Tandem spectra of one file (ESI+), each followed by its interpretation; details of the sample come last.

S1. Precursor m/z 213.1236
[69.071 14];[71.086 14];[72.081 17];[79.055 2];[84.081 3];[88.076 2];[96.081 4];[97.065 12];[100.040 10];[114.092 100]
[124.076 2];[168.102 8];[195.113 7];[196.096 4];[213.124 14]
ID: The ion is C10H17N2O3+. Elutes at 88 s.
Assigned peaks: m/z 69.071 C5H9+ loss of C5H8N2O3; m/z 71.086 C5H11+ loss of C5H6N2O3; m/z 72.081 C4H10N+ loss of C6H7NO3; m/z 97.065 C6H9O+ loss of C4H8N2O2; m/z 100.040 C4H6NO2+ loss of C6H11NO; m/z 114.092 C6H12NO+ loss of C4H5NO2; m/z 168.102 C9H14NO2+ loss of CH3NO; m/z 195.113 C10H15N2O2+ loss of H2O; m/z 196.096 C10H14NO3+ loss of NH3; m/z 213.124 precursor

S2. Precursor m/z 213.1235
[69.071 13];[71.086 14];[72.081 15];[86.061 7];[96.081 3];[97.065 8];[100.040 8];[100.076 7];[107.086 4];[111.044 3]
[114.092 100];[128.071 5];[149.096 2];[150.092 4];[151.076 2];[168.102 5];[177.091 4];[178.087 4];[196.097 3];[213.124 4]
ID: The ion is C10H17N2O3+. Elutes at 127 s.
Assigned peaks: m/z 69.071 C5H9+ loss of C5H8N2O3; m/z 71.086 C5H11+ loss of C5H6N2O3; m/z 72.081 C4H10N+ loss of C6H7NO3; m/z 86.061 C4H8NO+ loss of C6H9NO2; m/z 97.065 C6H9O+ loss of C4H8N2O2; m/z 100.040 C4H6NO2+ loss of C6H11NO; m/z 100.076 C5H10NO+ loss of C5H7NO2; m/z 114.092 C6H12NO+ loss of C4H5NO2; m/z 128.071 C6H10NO2+ loss of C4H7NO; m/z 168.102 C9H14NO2+ loss of CH3NO; m/z 213.124 precursor

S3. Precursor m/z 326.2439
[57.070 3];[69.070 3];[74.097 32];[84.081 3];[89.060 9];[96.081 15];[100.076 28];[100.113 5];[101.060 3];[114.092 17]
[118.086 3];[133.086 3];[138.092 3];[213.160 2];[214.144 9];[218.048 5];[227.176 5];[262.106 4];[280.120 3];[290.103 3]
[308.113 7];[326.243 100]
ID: The ion is C17H32N3O3+. Elutes at 150 s.
Assigned peaks: m/z 57.070 C4H9+; m/z 69.070 C5H9+; m/z 74.097 C4H12N+; m/z 84.081 C5H10N+; m/z 96.081 C6H10N+; m/z 100.076 C5H10NO+; m/z 100.113 C6H14N+; m/z 101.060 C5H9O2+; m/z 114.092 C6H12NO+; m/z 118.086 C5H12NO2+; m/z 138.092 C8H12NO+ loss of C9H20N2O2; m/z 213.160 C11H21N2O2+ loss of C6H11NO; m/z 214.144 C11H20NO3+ loss of C6H12N2; m/z 227.176 C12H23N2O2+ loss of C5H9NO; m/z 326.243 precursor

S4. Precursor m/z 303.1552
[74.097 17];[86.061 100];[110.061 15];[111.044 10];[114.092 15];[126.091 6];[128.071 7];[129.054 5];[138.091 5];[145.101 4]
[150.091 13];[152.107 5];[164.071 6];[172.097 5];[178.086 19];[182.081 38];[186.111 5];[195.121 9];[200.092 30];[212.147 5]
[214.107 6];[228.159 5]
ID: Likely formula C13H22N2O6 ([M+H]+, ion C13H23N2O6+). Likely class: Carboxylic acids and derivatives. Elutes at 108 s.
Assigned peaks: m/z 74.097 C4H12N+; m/z 86.061 C4H8NO+; m/z 110.061 C6H8NO+ loss of C7H15NO5; m/z 111.044 C6H7O2+ loss of C7H16N2O4; m/z 114.092 C6H12NO+ loss of C7H11NO5; m/z 126.091 C7H12NO+ loss of C6H11NO5; m/z 128.071 C6H10NO2+ loss of C7H13NO4; m/z 129.054 C6H9O3+ loss of C7H14N2O3; m/z 138.091 C8H12NO+ loss of C5H11NO5; m/z 145.101 C11H13+ loss of C2H10N2O6; m/z 150.091 C9H12NO+ loss of C4H11NO5; m/z 152.107 C9H14NO+ loss of C4H9NO5; m/z 164.071 C9H10NO2+ loss of C4H13NO4; m/z 172.097 C8H14NO3+ loss of C5H9NO3; m/z 178.086 C10H12NO2+ loss of C3H11NO4; m/z 182.081 C9H12NO3+ loss of C4H11NO3; m/z 200.092 C9H14NO4+ loss of C4H9NO2; m/z 214.107 C10H16NO4+ loss of C3H7NO2
Chance of each structure for C13H22N2O6 [M+H]+: 0.16 CC(NC(=O)CCCCC(=O)NCCCC(=O)O)C(=O)O (in silico); 0.84 none of these

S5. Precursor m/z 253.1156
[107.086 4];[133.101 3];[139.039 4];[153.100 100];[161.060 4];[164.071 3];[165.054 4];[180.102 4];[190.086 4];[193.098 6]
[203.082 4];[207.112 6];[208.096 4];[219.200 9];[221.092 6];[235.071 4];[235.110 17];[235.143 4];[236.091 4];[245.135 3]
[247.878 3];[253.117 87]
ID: The ion is C10H18N2NaO4+. Another ion of the same compound would help confirm this. Elutes at 89 s.
Assigned peaks: m/z 139.039 C7H7O3+ loss of C3H11N2NaO; m/z 153.100 C6H14N2NaO+ loss of C4H4O3; m/z 193.098 C10H13N2O2+ loss of H5NaO2; m/z 208.096 C9H15NNaO3+ loss of CH3NO; m/z 236.091 C10H15NNaO4+ loss of NH3; m/z 253.117 precursor

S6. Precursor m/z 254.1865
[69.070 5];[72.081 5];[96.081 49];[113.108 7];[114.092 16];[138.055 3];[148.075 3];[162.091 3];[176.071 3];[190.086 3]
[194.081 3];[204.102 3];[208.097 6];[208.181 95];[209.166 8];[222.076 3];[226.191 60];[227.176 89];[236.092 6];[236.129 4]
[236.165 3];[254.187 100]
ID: The ion is C13H24N3O2+. Elutes at 122 s.
Assigned peaks: m/z 69.070 C5H9+ loss of C8H15N3O2; m/z 72.081 C4H10N+ loss of C9H14N2O2; m/z 96.081 C6H10N+ loss of C7H14N2O2; m/z 113.108 C6H13N2+ loss of C7H11NO2; m/z 114.092 C6H12NO+ loss of C7H12N2O; m/z 208.181 C12H22N3+ loss of CH2O2; m/z 209.166 C12H21N2O+ loss of CH3NO; m/z 226.191 C12H24N3O+ loss of CO; m/z 227.176 C12H23N2O2+ loss of HCN; m/z 254.187 precursor

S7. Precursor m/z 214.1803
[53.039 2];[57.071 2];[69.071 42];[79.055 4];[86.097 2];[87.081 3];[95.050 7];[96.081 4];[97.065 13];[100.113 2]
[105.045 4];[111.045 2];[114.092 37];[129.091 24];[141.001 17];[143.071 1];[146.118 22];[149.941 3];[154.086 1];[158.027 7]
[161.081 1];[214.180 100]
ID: Likely formula C12H23NO2 ([M+H]+, ion C12H24NO2+). Elutes at 152 s.
Assigned peaks: m/z 53.039 C4H5+ loss of C8H19NO2; m/z 57.071 C4H9+ loss of C8H15NO2; m/z 69.071 C5H9+ loss of C7H15NO2; m/z 79.055 C6H7+ loss of C6H17NO2; m/z 87.081 C5H11O+ loss of C7H13NO; m/z 95.050 C6H7O+ loss of C6H17NO; m/z 96.081 C6H10N+ loss of C6H14O2; m/z 97.065 C6H9O+ loss of C6H15NO; m/z 100.113 C6H14N+ loss of C6H10O2; m/z 111.045 C6H7O2+ loss of C6H17N; m/z 114.092 C6H12NO+ loss of C6H12O; m/z 129.091 C7H13O2+ loss of C5H11N; m/z 146.118 C7H16NO2+ loss of C5H8; m/z 214.180 precursor

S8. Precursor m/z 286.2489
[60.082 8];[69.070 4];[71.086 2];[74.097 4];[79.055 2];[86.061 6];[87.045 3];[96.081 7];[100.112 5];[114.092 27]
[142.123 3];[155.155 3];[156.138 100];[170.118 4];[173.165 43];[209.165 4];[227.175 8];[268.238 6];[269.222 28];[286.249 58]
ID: Likely formula C15H31N3O2 ([M+H]+, ion C15H32N3O2+). Elutes at 116 s.
Assigned peaks: m/z 60.082 C3H10N+; m/z 74.097 C4H12N+; m/z 86.061 C4H8NO+; m/z 96.081 C6H10N+ loss of C9H22N2O2; m/z 100.112 C6H14N+ loss of C9H18N2O2; m/z 114.092 C6H12NO+ loss of C9H20N2O; m/z 156.138 C9H18NO+ loss of C6H14N2O; m/z 173.165 C9H21N2O+ loss of C6H11NO; m/z 227.175 C12H23N2O2+ loss of C3H9N; m/z 269.222 C15H29N2O2+ loss of NH3; m/z 286.249 precursor
Chance of each structure for C15H31N3O2 [M+H]+: 0.30 6-amino-N-[6-oxo-6-(propylamino)hexyl]hexanamide, CCCNC(=O)CCCCCNC(=O)CCCCCN; 0.70 none of these

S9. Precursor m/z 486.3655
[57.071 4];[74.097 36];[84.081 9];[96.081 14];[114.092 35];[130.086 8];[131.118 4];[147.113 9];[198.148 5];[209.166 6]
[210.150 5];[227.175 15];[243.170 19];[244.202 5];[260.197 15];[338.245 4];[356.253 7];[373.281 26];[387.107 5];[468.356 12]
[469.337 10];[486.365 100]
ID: Likely formula C24H47N5O5 ([M+H]+, ion C24H48N5O5+). Elutes at 129 s.
Assigned peaks: m/z 57.071 C4H9+; m/z 74.097 C4H12N+; m/z 84.081 C5H10N+; m/z 96.081 C6H10N+; m/z 114.092 C6H12NO+; m/z 130.086 C6H12NO2+; m/z 131.118 C6H15N2O+; m/z 147.113 C6H15N2O2+; m/z 198.148 C11H20NO2+; m/z 209.166 C12H21N2O+; m/z 210.150 C12H20NO2+; m/z 244.202 C12H26N3O2+; m/z 260.197 C12H26N3O3+; m/z 338.245 C18H32N3O3+ loss of C6H16N2O2; m/z 373.281 C18H37N4O4+ loss of C6H11NO; m/z 468.356 C24H46N5O4+ loss of H2O; m/z 486.365 precursor

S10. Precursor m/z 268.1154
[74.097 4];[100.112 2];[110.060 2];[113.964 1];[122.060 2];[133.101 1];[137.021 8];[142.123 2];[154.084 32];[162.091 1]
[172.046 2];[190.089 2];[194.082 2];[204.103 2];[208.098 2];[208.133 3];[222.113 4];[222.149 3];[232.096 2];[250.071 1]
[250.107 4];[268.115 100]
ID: Likely formula C11H19NO5 ([M+Na]+, ion C11H19NNaO5+). Elutes at 157 s.
Assigned peaks: m/z 74.097 C4H12N+ loss of C7H7NaO5; m/z 100.112 C6H14N+ loss of C5H5NaO5; m/z 110.060 C6H8NO+ loss of C5H11NaO4; m/z 122.060 C7H8NO+ loss of C4H11NaO4; m/z 133.101 C10H13+ loss of CH6NNaO5; m/z 137.021 C5H6NaO3+ loss of C6H13NO2; m/z 142.123 C8H16NO+ loss of C3H3NaO4; m/z 154.084 C6H13NNaO2+ loss of C5H6O3; m/z 162.091 C10H12NO+ loss of CH7NaO4; m/z 194.082 C10H12NO3+ loss of CH7NaO2; m/z 208.098 C11H14NO3+ loss of H5NaO2; m/z 268.115 precursor

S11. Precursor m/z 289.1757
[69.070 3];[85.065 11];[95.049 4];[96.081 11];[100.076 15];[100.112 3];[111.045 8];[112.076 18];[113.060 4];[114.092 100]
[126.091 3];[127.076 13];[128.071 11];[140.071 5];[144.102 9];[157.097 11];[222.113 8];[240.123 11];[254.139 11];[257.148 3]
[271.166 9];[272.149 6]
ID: The ion is C13H25N2O5+. Elutes at 139 s.
Assigned peaks: m/z 85.065 C5H9O+; m/z 95.049 C6H7O+ loss of C7H18N2O4; m/z 96.081 C6H10N+ loss of C7H15NO5; m/z 100.076 C5H10NO+ loss of C8H15NO4; m/z 111.045 C6H7O2+ loss of C7H18N2O3; m/z 112.076 C6H10NO+ loss of C7H15NO4; m/z 114.092 C6H12NO+ loss of C7H13NO4; m/z 127.076 C7H11O2+ loss of C6H14N2O3; m/z 128.071 C6H10NO2+ loss of C7H15NO3; m/z 140.071 C7H10NO2+ loss of C6H15NO3; m/z 144.102 C7H14NO2+ loss of C6H11NO3; m/z 157.097 C7H13N2O2+ loss of C6H12O3; m/z 222.113 C12H16NO3+ loss of CH9NO2; m/z 240.123 C12H18NO4+ loss of CH7NO; m/z 254.139 C13H20NO4+ loss of H2O + NH3; m/z 271.166 C13H23N2O4+ loss of H2O

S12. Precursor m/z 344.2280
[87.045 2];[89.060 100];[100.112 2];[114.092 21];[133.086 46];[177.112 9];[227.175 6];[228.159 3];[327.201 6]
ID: The ion is C14H34NO8+. Likely class: Organooxygen compounds. Elutes at 152 s.
Assigned peaks: m/z 89.060 C4H9O2+; m/z 133.086 C6H13O3+; m/z 177.112 C8H17O4+ loss of C6H17NO4

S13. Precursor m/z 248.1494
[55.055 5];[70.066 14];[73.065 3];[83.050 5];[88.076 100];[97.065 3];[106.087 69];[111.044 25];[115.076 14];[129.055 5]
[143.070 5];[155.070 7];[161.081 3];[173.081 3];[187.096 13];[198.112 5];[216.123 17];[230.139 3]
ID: The ion is C11H22NO5+. Elutes at 141 s.
Assigned peaks: m/z 55.055 C4H7+ loss of C7H15NO5; m/z 70.066 C4H8N+ loss of C7H14O5; m/z 83.050 C5H7O+ loss of C6H15NO4; m/z 88.076 C4H10NO+ loss of C7H12O4; m/z 106.087 C4H12NO2+ loss of C7H10O3; m/z 111.044 C6H7O2+ loss of C5H15NO3; m/z 115.076 C6H11O2+ loss of C5H11NO3; m/z 129.055 C6H9O3+ loss of C5H13NO2; m/z 143.070 C7H11O3+ loss of C4H11NO2; m/z 155.070 C8H11O3+ loss of C3H11NO2; m/z 187.096 C9H15O4+ loss of C2H7NO; m/z 198.112 C10H16NO3+ loss of CH6O2; m/z 216.123 C10H18NO4+ loss of CH4O

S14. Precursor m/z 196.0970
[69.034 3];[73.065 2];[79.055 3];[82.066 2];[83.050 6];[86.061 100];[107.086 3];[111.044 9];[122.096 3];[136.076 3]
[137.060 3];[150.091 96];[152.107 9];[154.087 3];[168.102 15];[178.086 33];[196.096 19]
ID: The ion is C10H14NO3+. Elutes at 124 s.
Assigned peaks: m/z 83.050 C5H7O+ loss of C5H7NO2; m/z 86.061 C4H8NO+ loss of C6H6O2; m/z 111.044 C6H7O2+ loss of C4H7NO; m/z 150.091 C9H12NO+ loss of CH2O2; m/z 152.107 C9H14NO+ loss of CO2; m/z 168.102 C9H14NO2+ loss of CO; m/z 178.086 C10H12NO2+ loss of H2O; m/z 196.096 precursor

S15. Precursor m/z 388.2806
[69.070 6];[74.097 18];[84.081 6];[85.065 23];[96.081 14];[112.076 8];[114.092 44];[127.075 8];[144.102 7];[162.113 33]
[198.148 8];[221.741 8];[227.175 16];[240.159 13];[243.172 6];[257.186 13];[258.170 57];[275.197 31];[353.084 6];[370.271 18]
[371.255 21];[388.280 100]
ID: Likely formula C19H37N3O5 ([M+H]+, ion C19H38N3O5+). Elutes at 131 s.
Assigned peaks: m/z 69.070 C5H9+; m/z 74.097 C4H12N+; m/z 84.081 C5H10N+; m/z 85.065 C5H9O+; m/z 96.081 C6H10N+; m/z 112.076 C6H10NO+; m/z 114.092 C6H12NO+; m/z 127.075 C7H11O2+; m/z 144.102 C7H14NO2+; m/z 162.113 C7H16NO3+; m/z 227.175 C12H23N2O2+ loss of C7H15NO3; m/z 240.159 C13H22NO3+ loss of C6H16N2O2; m/z 243.172 C12H23N2O3+ loss of C7H15NO2; m/z 257.186 C13H25N2O3+ loss of C6H13NO2; m/z 258.170 C13H24NO4+ loss of C6H14N2O; m/z 275.197 C13H27N2O4+ loss of C6H11NO; m/z 370.271 C19H36N3O4+ loss of H2O; m/z 371.255 C19H35N2O5+ loss of NH3; m/z 388.280 precursor

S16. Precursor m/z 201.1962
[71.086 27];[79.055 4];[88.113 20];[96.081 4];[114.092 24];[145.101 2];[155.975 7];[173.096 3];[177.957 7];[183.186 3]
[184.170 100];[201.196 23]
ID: Likely formula C11H24N2O ([M+H]+, ion C11H25N2O+). Elutes at 148 s.
Assigned peaks: m/z 71.086 C5H11+ loss of C6H14N2O; m/z 88.113 C5H14N+ loss of C6H11NO; m/z 114.092 C6H12NO+ loss of C5H13N; m/z 184.170 C11H22NO+ loss of NH3; m/z 201.196 precursor
Chance of each structure for C11H24N2O [M+H]+: 0.23 6-amino-N-(2-methylbutyl)hexanamide, CCC(C)CNC(=O)CCCCCN; 0.08 6-amino-N-(3-methylbutyl)hexanamide, CC(C)CCNC(=O)CCCCCN; 0.69 none of these

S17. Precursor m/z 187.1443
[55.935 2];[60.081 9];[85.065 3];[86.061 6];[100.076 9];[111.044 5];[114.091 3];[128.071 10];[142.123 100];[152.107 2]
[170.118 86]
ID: The ion is C9H19N2O2+. Elutes at 113 s.
Assigned peaks: m/z 60.081 C3H10N+ loss of C6H9NO2; m/z 86.061 C4H8NO+ loss of C5H11NO; m/z 100.076 C5H10NO+ loss of C4H9NO; m/z 128.071 C6H10NO2+ loss of C3H9N; m/z 142.123 C8H16NO+ loss of CH3NO; m/z 170.118 C9H16NO2+ loss of NH3

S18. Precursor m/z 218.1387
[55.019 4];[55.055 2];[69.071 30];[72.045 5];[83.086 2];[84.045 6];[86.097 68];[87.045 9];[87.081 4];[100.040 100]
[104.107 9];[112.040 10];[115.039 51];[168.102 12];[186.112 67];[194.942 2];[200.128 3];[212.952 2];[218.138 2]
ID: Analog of 2-(3-carboxypropanoylamino)-3-methylpentanoic acid (CCC(C)C(NC(=O)CCC(=O)O)C(=O)O); mass difference -13.9793, +H2 -O. Formula C10H19NO4, [M+H]+. The formula is firmer than the structure. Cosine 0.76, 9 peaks. Elutes at 137 s.
Assigned peaks: m/z 55.019 C3H3O+ loss of C7H17NO3; m/z 69.071 C5H9+ loss of C5H11NO4; m/z 72.045 C3H6NO+ loss of C7H14O3; m/z 84.045 C4H6NO+ loss of C6H14O3; m/z 86.097 C5H12N+ loss of C5H8O4; m/z 87.045 C4H7O2+ loss of C6H13NO2; m/z 100.040 C4H6NO2+ loss of C6H14O2; m/z 168.102 C9H14NO2+ loss of CH6O2; m/z 186.112 C9H16NO3+ loss of CH4O; m/z 200.128 C10H18NO3+ loss of H2O; m/z 218.138 precursor

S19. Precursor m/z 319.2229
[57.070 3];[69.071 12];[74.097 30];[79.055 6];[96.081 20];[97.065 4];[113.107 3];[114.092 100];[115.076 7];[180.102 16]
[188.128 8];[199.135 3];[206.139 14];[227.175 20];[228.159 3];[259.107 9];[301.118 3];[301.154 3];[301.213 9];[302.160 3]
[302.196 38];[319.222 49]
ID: Likely formula C15H30N2O5 ([M+H]+, ion C15H31N2O5+). Elutes at 89 s.
Assigned peaks: m/z 69.071 C5H9+; m/z 74.097 C4H12N+; m/z 79.055 C6H7+; m/z 96.081 C6H10N+; m/z 114.092 C6H12NO+; m/z 115.076 C6H11O2+; m/z 188.128 C9H18NO3+ loss of C6H13NO2; m/z 206.139 C9H20NO4+ loss of C6H11NO; m/z 227.175 C12H23N2O2+ loss of C3H8O3; m/z 301.213 C15H29N2O4+ loss of H2O; m/z 302.196 C15H28NO5+ loss of NH3; m/z 319.222 precursor
Chance of each structure for C15H30N2O5 [M+H]+: 0.21 NCCCCCC(=O)NCCCCCC(=O)OCC(O)CO (in silico); 0.79 none of these

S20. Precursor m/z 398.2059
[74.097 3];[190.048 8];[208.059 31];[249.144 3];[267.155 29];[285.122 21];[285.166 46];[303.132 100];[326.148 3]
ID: Unassigned. Elutes at 119 s.

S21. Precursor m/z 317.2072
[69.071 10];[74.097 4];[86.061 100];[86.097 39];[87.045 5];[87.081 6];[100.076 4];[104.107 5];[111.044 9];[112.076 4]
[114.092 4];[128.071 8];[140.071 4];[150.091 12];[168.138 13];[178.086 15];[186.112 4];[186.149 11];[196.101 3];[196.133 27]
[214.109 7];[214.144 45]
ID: Likely formula C15H28N2O5 ([M+H]+, ion C15H29N2O5+). Elutes at 150 s.
Assigned peaks: m/z 69.071 C5H9+; m/z 86.061 C4H8NO+; m/z 86.097 C5H12N+; m/z 87.045 C4H7O2+; m/z 87.081 C5H11O+; m/z 100.076 C5H10NO+; m/z 104.107 C5H14NO+; m/z 111.044 C6H7O2+; m/z 114.092 C6H12NO+; m/z 128.071 C6H10NO2+ loss of C9H19NO3; m/z 140.071 C7H10NO2+ loss of C8H19NO3; m/z 150.091 C9H12NO+ loss of C6H17NO4; m/z 168.138 C10H18NO+ loss of C5H11NO4; m/z 186.149 C10H20NO2+ loss of C5H9NO3; m/z 196.133 C11H18NO2+ loss of C4H11NO3; m/z 214.144 C11H20NO3+ loss of C4H9NO2

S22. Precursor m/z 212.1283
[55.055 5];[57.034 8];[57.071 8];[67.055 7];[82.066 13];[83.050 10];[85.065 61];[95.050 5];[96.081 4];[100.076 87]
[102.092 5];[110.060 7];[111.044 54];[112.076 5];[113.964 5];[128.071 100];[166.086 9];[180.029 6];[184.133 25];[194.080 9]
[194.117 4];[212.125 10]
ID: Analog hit: Alaremycin 2 | CC(=O)NC(C)C(=O)CCC(=O)O | [M+H-H2O]+ | delta +42.0470 | +C3H6. Ion formula C11H18NO3+. The scaffold is a hypothesis. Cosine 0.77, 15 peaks. Elutes at 118 s.
Assigned peaks: m/z 55.055 C4H7+ loss of C7H11NO3; m/z 57.071 C4H9+ loss of C7H9NO3; m/z 67.055 C5H7+ loss of C6H11NO3; m/z 82.066 C5H8N+ loss of C6H10O3; m/z 83.050 C5H7O+ loss of C6H11NO2; m/z 85.065 C5H9O+ loss of C6H9NO2; m/z 100.076 C5H10NO+ loss of C6H8O2; m/z 102.092 C5H12NO+ loss of C6H6O2; m/z 110.060 C6H8NO+ loss of C5H10O2; m/z 111.044 C6H7O2+ loss of C5H11NO; m/z 128.071 C6H10NO2+ loss of C5H8O; m/z 184.133 C10H18NO2+ loss of CO; m/z 194.117 C11H16NO2+ loss of H2O

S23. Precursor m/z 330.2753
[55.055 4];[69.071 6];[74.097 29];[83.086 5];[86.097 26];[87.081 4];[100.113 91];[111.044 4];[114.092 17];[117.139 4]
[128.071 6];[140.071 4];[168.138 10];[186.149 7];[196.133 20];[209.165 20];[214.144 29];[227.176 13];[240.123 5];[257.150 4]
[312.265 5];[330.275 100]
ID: Likely formula C17H35N3O3 ([M+H]+, ion C17H36N3O3+). Elutes at 107 s.
Assigned peaks: m/z 55.055 C4H7+; m/z 69.071 C5H9+; m/z 74.097 C4H12N+; m/z 83.086 C6H11+; m/z 86.097 C5H12N+; m/z 87.081 C5H11O+; m/z 100.113 C6H14N+; m/z 111.044 C6H7O2+; m/z 114.092 C6H12NO+; m/z 117.139 C6H17N2+; m/z 128.071 C6H10NO2+; m/z 168.138 C10H18NO+ loss of C7H18N2O2; m/z 186.149 C10H20NO2+ loss of C7H16N2O; m/z 214.144 C11H20NO3+ loss of C6H16N2; m/z 227.176 C12H23N2O2+ loss of C5H13NO; m/z 312.265 C17H34N3O2+ loss of H2O; m/z 330.275 precursor

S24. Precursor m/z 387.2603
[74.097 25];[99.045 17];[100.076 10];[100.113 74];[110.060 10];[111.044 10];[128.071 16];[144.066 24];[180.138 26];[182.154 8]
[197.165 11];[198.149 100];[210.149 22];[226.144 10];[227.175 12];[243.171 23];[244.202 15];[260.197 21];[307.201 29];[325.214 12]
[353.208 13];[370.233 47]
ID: Likely formula C18H34N4O5 ([M+H]+, ion C18H35N4O5+). Elutes at 150 s.
Assigned peaks: m/z 74.097 C4H12N+; m/z 99.045 C5H7O2+; m/z 100.076 C5H10NO+; m/z 100.113 C6H14N+; m/z 110.060 C6H8NO+; m/z 111.044 C6H7O2+; m/z 128.071 C6H10NO2+; m/z 144.066 C6H10NO3+; m/z 180.138 C11H18NO+; m/z 182.154 C11H20NO+; m/z 197.165 C11H21N2O+ loss of C7H14N2O4; m/z 198.149 C11H20NO2+ loss of C7H15N3O3; m/z 210.149 C12H20NO2+ loss of C6H15N3O3; m/z 226.144 C12H20NO3+ loss of C6H15N3O2; m/z 227.175 C12H23N2O2+ loss of C6H12N2O3; m/z 243.171 C12H23N2O3+ loss of C6H12N2O2; m/z 260.197 C12H26N3O3+ loss of C6H9NO2; m/z 307.201 C17H27N2O3+ loss of CH8N2O2; m/z 325.214 C17H29N2O4+ loss of CH6N2O; m/z 370.233 C18H32N3O5+ loss of NH3

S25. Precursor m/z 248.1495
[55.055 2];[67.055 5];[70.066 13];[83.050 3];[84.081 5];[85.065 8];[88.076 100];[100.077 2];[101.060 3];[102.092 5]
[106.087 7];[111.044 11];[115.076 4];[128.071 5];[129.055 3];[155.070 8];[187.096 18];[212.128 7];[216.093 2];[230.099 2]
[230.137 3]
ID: Likely formula C11H21NO5 ([M+H]+, ion C11H22NO5+). Elutes at 92 s.
Assigned peaks: m/z 67.055 C5H7+ loss of C6H15NO5; m/z 70.066 C4H8N+ loss of C7H14O5; m/z 84.081 C5H10N+ loss of C6H12O5; m/z 85.065 C5H9O+ loss of C6H13NO4; m/z 88.076 C4H10NO+ loss of C7H12O4; m/z 102.092 C5H12NO+ loss of C6H10O4; m/z 106.087 C4H12NO2+ loss of C7H10O3; m/z 111.044 C6H7O2+ loss of C5H15NO3; m/z 115.076 C6H11O2+ loss of C5H11NO3; m/z 128.071 C6H10NO2+ loss of C5H12O3; m/z 155.070 C8H11O3+ loss of C3H11NO2; m/z 187.096 C9H15O4+ loss of C2H7NO; m/z 212.128 C11H18NO3+ loss of 2 H2O
Chance of each structure for C11H21NO5 [M+H]+: 0.22 O=C(O)CCCCCC(=O)OCCNCCO (in silico); 0.78 none of these

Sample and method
Source given for the study: environmental samples
Mass spectrometer: Q Exactive
Run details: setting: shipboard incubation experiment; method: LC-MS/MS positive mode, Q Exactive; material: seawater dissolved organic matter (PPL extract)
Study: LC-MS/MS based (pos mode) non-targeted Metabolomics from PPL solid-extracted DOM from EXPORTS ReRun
